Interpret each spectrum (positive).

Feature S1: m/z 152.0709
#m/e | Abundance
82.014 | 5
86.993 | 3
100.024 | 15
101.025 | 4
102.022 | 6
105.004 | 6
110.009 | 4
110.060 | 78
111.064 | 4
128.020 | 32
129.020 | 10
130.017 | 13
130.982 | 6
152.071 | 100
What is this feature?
Acetaminophen, CC(=O)Nc1ccc(O)cc1; C8H9NO2, [M+H]+. No standard was run. Elutes at 0.4 min.
Fragment ions: 110.060 C6H8NO+ loss of C2H2O; 152.071 precursor
Candidates for C8H9NO2 [M+H]+, with the chance of each: Acetaminophen, CC(=O)Nc1ccc(O)cc1: 0.92; none of these: 0.08

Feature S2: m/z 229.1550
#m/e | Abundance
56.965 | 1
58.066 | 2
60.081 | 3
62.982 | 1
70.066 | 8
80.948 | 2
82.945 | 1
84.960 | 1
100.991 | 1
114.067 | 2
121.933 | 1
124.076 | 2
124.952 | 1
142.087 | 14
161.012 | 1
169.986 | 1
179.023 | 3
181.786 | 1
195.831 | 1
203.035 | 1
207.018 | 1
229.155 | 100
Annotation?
Composition C11H21N2O3+; not identified further. Elutes at 0.4 min.
Fragment ions: 58.066 C3H8N+ loss of C8H13NO3; 60.081 C3H10N+ loss of C8H11NO3; 70.066 C4H8N+ loss of C7H13NO3; 124.076 C7H10NO+ loss of C4H11NO2; 142.087 C7H12NO2+ loss of C4H9NO; 229.155 precursor
Candidates for C11H20N2O3 [M]+, with the chance of each: Tmap, CC(C(=O)N1CCCC1C(=O)[O-])[N+](C)(C)C: 0.30; none of these: 0.70

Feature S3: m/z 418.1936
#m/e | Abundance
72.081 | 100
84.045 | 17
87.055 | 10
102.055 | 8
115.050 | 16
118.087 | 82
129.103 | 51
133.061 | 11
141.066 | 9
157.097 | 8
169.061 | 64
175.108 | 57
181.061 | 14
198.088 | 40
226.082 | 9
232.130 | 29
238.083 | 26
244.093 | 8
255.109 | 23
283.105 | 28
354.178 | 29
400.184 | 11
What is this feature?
Ion C16H28N5O8+, likely [M+H]+ of C16H27N5O8; structure open. Elutes at 0.4 min.
Fragment ions: 72.081 C4H10N+; 84.045 C4H6NO+; 87.055 C3H7N2O+; 102.055 C4H8NO2+; 115.050 C4H7N2O2+; 118.087 C5H12NO2+; 129.103 C6H13N2O+; 133.061 C4H9N2O3+; 141.066 C6H9N2O2+; 157.097 C7H13N2O2+; 169.061 C7H9N2O3+; 175.108 C7H15N2O3+; 181.061 C8H9N2O3+; 198.088 C8H12N3O3+; 226.082 C9H12N3O4+ loss of C7H16N2O4; 232.130 C9H18N3O4+ loss of C7H10N2O4; 238.083 C10H12N3O4+ loss of C6H16N2O4; 244.093 C9H14N3O5+ loss of C7H14N2O3; 255.109 C10H15N4O4+ loss of C6H13NO4; 283.105 C11H15N4O5+ loss of C5H13NO3; 354.178 C15H24N5O5+ loss of CH2O2 + H2O; 400.184 C16H26N5O7+ loss of H2O
Candidates for C16H27N5O8 [M+H]+, with the chance of each: CC(C)C(NC(=O)CNC(=O)CNC(=O)CNC(=O)C(N)CCC(=O)O)C(=O)O (in silico): 0.21; none of these: 0.79

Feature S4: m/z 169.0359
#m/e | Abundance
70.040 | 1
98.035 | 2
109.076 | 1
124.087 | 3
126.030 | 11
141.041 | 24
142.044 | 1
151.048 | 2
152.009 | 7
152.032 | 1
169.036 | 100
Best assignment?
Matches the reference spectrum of Uric acid. Formula C5H4N4O3, ion [M+H]+, structure O=c1[nH]c(=O)c2[nH]c(=O)[nH]c2[nH]1. Stereochemistry is not determined. Elutes at 0.3 min.
Fragment ions: 98.035 C3H4N3O+ loss of C2HNO2; 126.030 C4H4N3O2+ loss of HNCO; 141.041 C4H5N4O2+ loss of CO; 169.036 precursor

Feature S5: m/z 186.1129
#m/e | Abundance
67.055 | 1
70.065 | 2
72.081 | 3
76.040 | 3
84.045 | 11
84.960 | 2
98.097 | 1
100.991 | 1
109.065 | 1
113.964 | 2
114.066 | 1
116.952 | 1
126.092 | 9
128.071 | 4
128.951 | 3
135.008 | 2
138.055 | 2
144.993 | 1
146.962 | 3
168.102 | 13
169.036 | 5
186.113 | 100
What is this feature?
Composition C9H16NO3+; not identified further. Elutes at 0.3 min.
Fragment ions: 67.055 C5H7+ loss of C4H9NO3; 70.065 C4H8N+ loss of C5H8O3; 72.081 C4H10N+ loss of C5H6O3; 76.040 C2H6NO2+ loss of C7H10O; 84.045 C4H6NO+ loss of C5H10O2; 98.097 C6H12N+ loss of C3H4O3; 109.065 C7H9O+ loss of C2H7NO2; 126.092 C7H12NO+ loss of C2H4O2; 128.071 C6H10NO2+ loss of C3H6O; 138.055 C7H8NO2+ loss of C2H8O; 168.102 C9H14NO2+ loss of H2O; 186.113 precursor
